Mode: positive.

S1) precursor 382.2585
69.070 15 C5H9+
73.065 10 C4H9O+
99.081 36 C6H11O+
115.076 15 C6H11O2+
125.060 10 C7H9O2+
147.117 9 C11H15+
149.096 20 C10H13O+
173.132 45 C13H17+
175.148 11 C13H19+
183.117 13 C14H15+
187.148 13 C14H19+
209.116 21
225.164 10
241.195 15 C18H25+
251.179 11 C19H23+
269.190 100 C19H25O+
270.193 23
277.216 10 C18H29O2+
287.200 72 C19H27O2+
288.204 16
297.185 12 C20H25O2+
347.221 9
Ion C21H36NO5+, likely [M+NH4]+ of C21H32O5; structure open. Confidence 0.97. Retention time: 474 s.

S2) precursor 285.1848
81.070 7 C6H9+
85.065 12 C5H9O+
147.080 8 C10H11O+
155.086 23 C12H11+
169.101 9 C13H13+
175.112 10 C12H15O+
183.117 10 C14H15+
185.096 9 C13H13O+
197.132 100 C15H17+
198.136 17
203.107 56 C13H15O2+
204.110 9
207.117 24 C16H15+
215.107 9 C14H15O2+
225.127 41 C16H17O+
226.130 8
239.179 36 C18H23+
240.183 9
243.174 9 C17H23O+
249.164 8 C19H21+
267.174 28 C19H23O+
285.185 35 precursor
Composition C19H25O2+; not identified further. Confidence 1.00. Retention time: 469 s.

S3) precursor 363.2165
71.050 8 C4H7O+
121.065 14 C8H9O+
121.101 9
135.080 9 C9H11O+
157.101 14 C12H13+
159.081 9 C11H11O+
159.117 15 C12H15+
171.117 27 C13H15+
173.133 27 C13H17+
181.086 25 C10H13O3+
187.148 10 C14H19+
197.132 15 C15H17+
215.143 72 C15H19O+
216.146 13
217.122 10 C14H17O2+
239.179 8 C18H23+
243.174 100 C17H23O+
244.178 20
257.190 10 C18H25O+
275.164 11 C17H23O3+
285.185 19 C19H25O2+
303.195 12
Ion C21H31O5+, likely [M+H]+ of C21H30O5; structure open. Confidence 0.85. Retention time: 468 s.

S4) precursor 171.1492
55.055 13 C4H7+
57.034 52 C3H5O+
72.045 100 C3H6NO+
83.086 28 C6H11+
88.953 8
89.071 100 C3H9N2O+
90.904 9
118.065 8
122.019 18
131.086 32
131.930 11
132.081 24
143.086 12
145.101 13
146.081 29
148.018 9
149.940 21
150.014 26
156.093 16
158.108 9
159.104 10
171.149 89 precursor
Ion C9H19N2O+, likely [M+H]+ of C9H18N2O; structure open. Confidence 0.93. Retention time: 477 s.

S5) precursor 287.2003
69.070 61 C5H9+
73.065 72 C4H9O+
81.070 17 C6H9+
95.086 23 C7H11+
105.070 19 C8H9+
115.076 37 C6H11O2+
119.086 23 C9H11+
131.086 24 C10H11+
133.101 32
145.101 38 C11H13+
147.117 34 C11H15+
159.117 26 C12H15+
171.117 31 C13H15+
173.132 100 C13H17+
183.117 24 C14H15+
185.132 49 C14H17+
187.148 56 C14H19+
225.164 36 C17H21+
227.179 41 C17H23+
241.195 26 C18H25+
269.190 29 C19H25O+
287.200 70 precursor
Composition C19H27O2+; not identified further. Confidence 1.00. Retention time: 475 s.

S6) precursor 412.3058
57.071 8 C4H9+
74.097 69 C4H12N+
81.070 5 C6H9+
107.086 5 C8H11+
119.086 100 C9H11+
121.101 5
173.133 5 C13H17+
175.148 5 C13H19+
218.876 7
218.901 6
355.184 5
381.204 4
405.156 8
Composition C23H42NO5+; not identified further. Confidence 0.94. Retention time: 470 s.

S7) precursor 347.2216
69.071 24 C5H9+
74.097 74
81.070 20 C6H9+
95.086 45 C7H11+
97.102 23 C7H13+
105.070 22 C8H9+
119.086 24 C9H11+
133.101 51
145.101 31 C11H13+
147.117 100 C11H15+
159.117 31 C12H15+
161.133 25 C12H17+
171.117 25 C13H15+
173.132 41 C13H17+
185.132 22
241.195 58 C18H25+
251.178 21
269.189 62
271.206 25 C19H27O+
287.200 82 C19H27O2+
288.203 22
289.216 45 C19H29O2+
Composition C21H31O4+; not identified further. Confidence 1.00. Retention time: 479 s.

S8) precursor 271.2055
69.071 31 C5H9+
81.071 38 C6H9+
95.086 29 C7H11+
109.102 37 C8H13+
131.086 47 C10H11+
145.101 87 C11H13+
147.117 27 C11H15+
157.101 65 C12H13+
159.117 41 C12H15+
169.101 28 C13H13+
171.117 57 C13H15+
173.133 61 C13H17+
183.117 31 C14H15+
185.132 64 C14H17+
187.148 63 C14H19+
197.132 41 C15H17+
201.128 27 C14H17O+
211.148 25 C16H19+
215.143 22 C15H19O+
227.179 35 C17H23+
253.196 32 C19H25+
271.205 100 precursor
Formula only (level 4): ion C19H27O+; adduct uncertain. Retention time: 470 s.

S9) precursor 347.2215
69.071 23 C5H9+
81.070 20 C6H9+
95.086 31 C7H11+
97.102 35 C7H13+
119.086 26 C9H11+
121.101 25
133.101 67
145.101 38 C11H13+
147.117 100 C11H15+
159.117 26 C12H15+
161.133 34 C12H17+
171.117 32 C13H15+
173.133 54 C13H17+
187.148 20 C14H19+
207.138 21 C13H19O2+
227.179 46 C17H23+
251.179 28 C19H23+
269.190 61 C19H25O+
271.205 30 C19H27O+
287.200 77 C19H27O2+
288.204 19
289.216 56 C19H29O2+
Composition C21H31O4+; not identified further. Confidence 1.00. Retention time: 473 s.

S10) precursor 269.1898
81.070 15 C6H9+
99.081 14 C6H11O+
145.101 8 C11H13+
157.101 8 C12H13+
159.117 4 C12H15+
169.101 5 C13H13+
171.117 18 C13H15+
172.124 8
173.132 7 C13H17+
183.117 25 C14H15+
185.132 20 C14H17+
195.117 6 C15H15+
197.132 5 C15H17+
209.132 13 C16H17+
211.148 6 C16H19+
213.127 8 C15H17O+
225.164 13 C17H21+
227.143 4 C16H19O+
236.156 6 C18H20+•
241.195 5
251.179 17 C19H23+
269.190 100 precursor
Composition C19H25O+; not identified further. Confidence 1.00. Possibly an in-source product of S5. Retention time: 474 s.

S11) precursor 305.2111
69.071 22 C5H9+
81.070 19 C6H9+
93.070 12 C7H9+
95.086 18 C7H11+
97.065 18 C6H9O+
105.070 17 C8H9+
107.086 13 C8H11+
119.086 21 C9H11+
121.101 18
125.060 100 C7H9O2+
145.101 17 C11H13+
147.117 36 C11H15+
159.117 14 C12H15+
161.133 47 C12H17+
163.149 14 C12H19+
171.117 15 C13H15+
179.143 23 C12H19O+
189.127 30 C13H17O+
227.179 18 C17H23+
245.191 30 C17H25O+
287.201 16 C19H27O2+
305.212 21 precursor
Composition C19H29O3+; not identified further. Confidence 1.00. Retention time: 478 s.

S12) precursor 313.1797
81.070 15 C6H9+
85.065 12 C5H9O+
95.086 12 C7H11+
107.086 10 C8H11+
133.101 11
147.081 18 C10H11O+
155.086 21 C12H11+
185.097 10 C13H13O+
187.112 19 C13H15O+
197.132 100 C15H17+
198.136 19
199.112 9 C14H15O+
203.107 51 C13H15O2+
207.117 23 C16H15+
225.127 41 C16H17O+
239.179 43 C18H23+
240.183 11
255.174 11 C18H23O+
267.174 36 C19H23O+
269.190 11 C19H25O+
285.185 46 C19H25O2+
286.188 10
Composition C20H25O3+; not identified further. Confidence 1.00. Retention time: 469 s.

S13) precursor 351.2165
69.070 11 C5H9+
81.070 10 C6H9+
97.065 12 C6H9O+
107.086 8 C8H11+
119.086 11 C9H11+
121.101 11
125.060 100 C7H9O2+
143.070 12 C7H11O3+
147.117 14 C11H15+
161.133 32 C12H17+
163.148 22 C12H19+
171.117 8 C13H15+
179.143 26 C12H19O+
189.127 27 C13H17O+
227.180 10 C17H23+
265.144 11 C15H21O4+
269.190 16 C19H25O+
287.200 20 C19H27O2+
305.211 40 C19H29O3+
306.215 9
333.206 38 C20H29O4+
334.209 13
Composition C20H31O5+; not identified further. Confidence 1.00. Retention time: 478 s.

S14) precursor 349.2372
69.071 25 C5H9+
83.086 14 C6H11+
95.086 22 C7H11+
97.102 30 C7H13+
105.070 16 C8H9+
115.076 12 C6H11O2+
119.086 22 C9H11+
121.101 16
133.101 62
139.112 15 C9H15O+
145.101 14 C11H13+
147.117 100 C11H15+
148.120 13
159.117 13 C12H15+
161.133 16 C12H17+
173.133 34 C13H17+
187.148 16 C14H19+
207.138 19
271.206 45 C19H27O+
289.216 73 C19H29O2+
290.219 17
291.231 13
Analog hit: 5-(4-acetyloxy-3-hydroxy-2,5,5,8a-tetramethyl-3,4,4a,6,7,8-hexahydronaphthalen-1-yl)-3-methylpentanoic acid | CC(=O)OC1C(O)C(C)=C(CCC(C)CC(=O)O)C2(C)CCCC(C)(C)C12 | [M+H-H2O]+ | delta -14.0157 | -CH2. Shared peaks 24, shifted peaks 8. Ion formula C21H33O4+. The formula is firmer than the structure. Retention time: 469 s.

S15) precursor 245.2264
55.055 24 C4H7+
81.070 64 C6H9+
93.070 35 C7H9+
95.086 54 C7H11+
97.102 40 C7H13+
105.070 25 C8H9+
107.086 56 C8H11+
109.102 46 C8H13+
119.086 20 C9H11+
121.101 45
123.117 37 C9H15+
124.087 43
133.101 26
135.117 51 C10H15+
147.117 24 C11H15+
149.133 78 C11H17+
161.133 30 C12H17+
163.148 67 C12H19+
175.148 54 C13H19+
189.164 58 C14H21+
203.180 27 C15H23+
245.226 100 precursor
Composition C18H29+; not identified further. Confidence 1.00. Retention time: 467 s.

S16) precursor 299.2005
81.070 24 C6H9+
95.086 28 C7H11+
105.070 16 C8H9+
107.086 20 C8H11+
109.101 23 C8H13+
119.086 19 C9H11+
121.101 14
131.086 25 C10H11+
133.101 32
145.101 47 C11H13+
147.117 15 C11H15+
159.117 28 C12H15+
165.091 15 C10H13O2+
171.117 17 C13H15+
173.132 26 C13H17+
185.132 17 C14H17+
197.133 36 C15H17+
199.111 15 C14H15O+
225.128 17 C16H17O+
239.178 19
253.194 19
299.200 100 precursor
Composition C20H27O2+; not identified further. Confidence 1.00. Retention time: 469 s.

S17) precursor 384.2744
57.070 12 C4H9+
74.097 100
81.070 7 C6H9+
95.086 9 C7H11+
105.070 7 C8H9+
107.086 6 C8H11+
115.076 7 C6H11O2+
119.085 12 C9H11+
121.101 7
133.101 13
147.117 10 C11H15+
171.117 5 C13H15+
173.132 7 C13H17+
175.147 13
218.810 15
253.195 7 C19H25+
271.206 23 C19H27O+
272.209 6
273.146 6
289.216 23 C19H29O2+
349.238 5 C21H33O4+
369.203 5
Composition C21H38NO5+; not identified further. Confidence 0.99. Retention time: 472 s.

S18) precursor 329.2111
73.029 31 C3H5O2+
81.071 42 C6H9+
95.086 28 C7H11+
99.081 89 C6H11O+
133.101 23
145.101 33 C11H13+
159.117 19 C12H15+
165.091 53 C10H13O2+
171.117 37 C13H15+
173.133 37 C13H17+
183.117 47 C14H15+
187.112 48 C13H15O+
197.133 22 C15H17+
211.148 19 C16H19+
241.195 35 C18H25+
243.138 19 C16H19O2+
251.179 32 C19H23+
253.195 24 C19H25+
269.190 100 C19H25O+
270.193 23
271.206 60 C19H27O+
285.185 38 C19H25O2+
Composition C21H29O3+; not identified further. Confidence 1.00. Retention time: 476 s.
Ranked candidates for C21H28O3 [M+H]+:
  methyl 7-oxodehydroabietate, COC(=O)C1(C)CCCC2(C)c3ccc(C(C)C)cc3C(=O)CC12 0.11
  none of these 0.89

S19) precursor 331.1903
81.070 13 C6H9+
95.086 10 C7H11+
109.102 10 C8H13+
145.101 13 C11H13+
147.117 13 C11H15+
155.085 12 C12H11+
159.117 11 C12H15+
171.117 11 C13H15+
173.132 22 C13H17+
197.132 87 C15H17+
198.136 14
203.107 49 C13H15O2+
207.117 16
225.127 27 C16H17O+
239.179 41 C18H23+
243.210 10
253.195 14 C19H25+
267.174 33 C19H23O+
271.205 37
273.221 18
285.185 100 C19H25O2+
286.188 23
Composition C20H27O4+; not identified further. Confidence 1.00. Retention time: 469 s.

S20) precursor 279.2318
55.055 10 C4H7+
57.071 14 C4H9+
67.055 76 C5H7+
69.071 14 C5H9+
71.086 31 C5H11+
79.055 11 C6H7+
81.070 100 C6H9+
83.086 13 C6H11+
85.102 37 C6H13+
93.070 17 C7H9+
95.086 78 C7H11+
99.081 28 C6H11O+
107.086 18 C8H11+
109.102 30 C8H13+
113.096 34 C7H13O+
121.101 13
123.117 17 C9H15+
133.101 20
135.117 11 C10H15+
147.117 15 C11H15+
149.133 11 C11H17+
279.232 30 precursor
Composition C18H31O2+; not identified further. Class: Fatty Acyls. Confidence 1.00. Retention time: 469 s.

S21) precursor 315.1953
145.101 4 C11H13+
149.096 4 C10H13O+
157.101 4 C12H13+
171.081 10 C12H11O+
171.117 5 C13H15+
185.132 4 C14H17+
195.117 6 C15H15+
199.111 6 C14H15O+
212.120 6
213.127 100 C15H17O+
214.131 19
255.174 77 C18H23O+
256.178 18
297.185 4 C20H25O2+
315.195 12 precursor
Composition C20H27O3+; not identified further. Confidence 0.99. Retention time: 476 s.

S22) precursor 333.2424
81.070 10 C6H9+
95.086 9 C7H11+
105.070 7 C8H9+
109.101 8 C8H13+
119.086 9 C9H11+
121.101 6
123.117 6 C9H15+
133.101 7
145.101 8 C11H13+
147.117 14 C11H15+
149.132 14 C11H17+
159.117 9 C12H15+
161.132 8 C12H17+
173.133 7 C13H17+
175.148 10 C13H19+
187.148 5 C14H19+
213.164 12 C16H21+
245.226 30 C18H29+
246.230 7
255.211 15 C19H27+
273.221 100 C19H29O+
274.224 24
Composition C21H33O3+; not identified further. Confidence 1.00. Retention time: 466 s.

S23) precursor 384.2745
57.070 14 C4H9+
69.070 4 C5H9+
74.097 100
75.100 4
81.071 4 C6H9+
95.086 6 C7H11+
105.071 5 C8H9+
119.086 6 C9H11+
133.101 13
145.100 6
147.117 6 C11H15+
171.116 4
173.132 8 C13H17+
218.250 17
227.180 6
271.206 17 C19H27O+
272.210 4
289.216 15
290.219 6
325.140 13
369.205 10
Composition C21H38NO5+; not identified further. Confidence 0.99. Retention time: 466 s.

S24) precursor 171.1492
55.055 13 C4H7+
57.034 44 C3H5O+
72.045 92 C3H6NO+
83.086 20 C6H11+
89.071 100 C3H9N2O+
90.904 11
118.065 10
122.020 19
131.086 29
131.929 7
132.065 7
132.081 23
143.085 6
145.101 10
146.082 26
148.977 7
149.941 22
150.014 28
156.093 7
158.109 8
159.104 7
171.149 81 precursor
Ion C9H19N2O+, likely [M+H]+ of C9H18N2O; structure open. Confidence 0.97. Retention time: 471 s.

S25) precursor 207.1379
105.070 11 C8H9+
107.086 5 C8H11+
119.086 13 C9H11+
121.101 5
147.117 100 C11H15+
148.120 14
149.096 43 C10H13O+
184.969 9
Composition C13H19O2+; not identified further. Confidence 1.00. Retention time: 476 s.

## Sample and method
Source given for the study: environmental samples
Instrument: Q Exactive HF
Study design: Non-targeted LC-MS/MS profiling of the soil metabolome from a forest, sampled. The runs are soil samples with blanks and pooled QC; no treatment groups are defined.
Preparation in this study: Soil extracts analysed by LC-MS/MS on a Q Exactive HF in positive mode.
Material: forest soil
Method: positive mode LC-MS/MS, Q Exactive HF
Setting: forest
Data set: Tuebingen Forest Soil Meta-Metabolome
